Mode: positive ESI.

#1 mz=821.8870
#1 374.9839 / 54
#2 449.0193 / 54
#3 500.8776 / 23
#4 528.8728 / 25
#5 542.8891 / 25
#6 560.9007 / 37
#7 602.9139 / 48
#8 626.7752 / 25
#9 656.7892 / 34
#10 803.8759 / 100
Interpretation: The ion is best explained as . It comes off at 0.5 min.

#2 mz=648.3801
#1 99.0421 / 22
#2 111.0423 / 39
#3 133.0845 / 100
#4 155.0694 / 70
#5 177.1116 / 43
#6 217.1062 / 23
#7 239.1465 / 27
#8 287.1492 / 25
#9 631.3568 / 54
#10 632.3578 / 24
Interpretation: Composition C28H58NO15+; not identified further. (p = 0.96). It comes off at 3.3 min.
Peaks:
- 111.0423 = C6H7O2+
- 133.0845 = C6H13O3+
- 155.0694 = C8H11O3+
- 177.1116 = C8H17O4+
- 217.1062 = C10H17O5+
- 239.1465 = C10H23O6+
- 287.1492 = C17H21NO3+•

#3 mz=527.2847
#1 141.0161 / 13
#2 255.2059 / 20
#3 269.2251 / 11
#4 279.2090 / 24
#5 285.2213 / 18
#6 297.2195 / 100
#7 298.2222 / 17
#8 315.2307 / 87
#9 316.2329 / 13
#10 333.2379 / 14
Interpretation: Ion C27H43O10+, likely [M+H]+ of C27H42O10; structure open. (p = 0.98). It comes off at 4.5 min.
Chance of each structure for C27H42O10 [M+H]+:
- 0.15 CC12CCC(O)CC1CCC1C2CCC2(C)C1CCC2(O)C(=O)COC1OC(C(=O)O)C(O)C(O)C1O
- 0.07 CC12CCC(OC3OC(C(=O)O)C(O)C(O)C3O)CC1CCC1C2CCC2(C)C1CCC2(O)C(=O)CO
- 0.07 CC12CC(=O)C3C(CCC4CC(OC5OC(C(=O)O)C(O)C(O)C5O)CCC43C)C1CCC2C(O)CO
- 0.71 none of these
Peaks:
- 141.0161 = C6H5O4+
- 269.2251 = C20H29+
- 279.2090 = C21H27+
- 297.2195 = C21H29O+
- 315.2307 = C21H31O2+
- 333.2379 = C21H33O3+

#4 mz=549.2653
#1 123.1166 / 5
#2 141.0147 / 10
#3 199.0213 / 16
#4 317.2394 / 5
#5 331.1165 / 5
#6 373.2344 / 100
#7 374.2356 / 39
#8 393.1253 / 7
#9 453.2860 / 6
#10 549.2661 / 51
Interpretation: Ion C27H42NaO10+, likely [M+Na]+ of C27H42O10; structure open. (p = 0.94). It comes off at 4.5 min.
Peaks:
- 123.1166 = C9H15+
- 141.0147 = C4H6NaO4+
- 199.0213 = C8H7O6+
- 549.2661 = precursor

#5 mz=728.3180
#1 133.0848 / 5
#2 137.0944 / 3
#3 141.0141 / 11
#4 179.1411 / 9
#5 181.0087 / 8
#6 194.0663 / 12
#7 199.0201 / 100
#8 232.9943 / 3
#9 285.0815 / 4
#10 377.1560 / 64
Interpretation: C38H43FN7O7+ fits the precursor and fragments; [M+H]+ of C38H42FN7O7. Structure not assigned. It comes off at 4.5 min.

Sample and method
Organism or sample type: Homo sapiens
Mass spectrometer: maXis
Study design: Plasma from patients with Staphylococcus aureus infection was profiled by untargeted LC-MS/MS to find infection biomarkers.
Material: plasma
Study: S aureus infection biomarkers
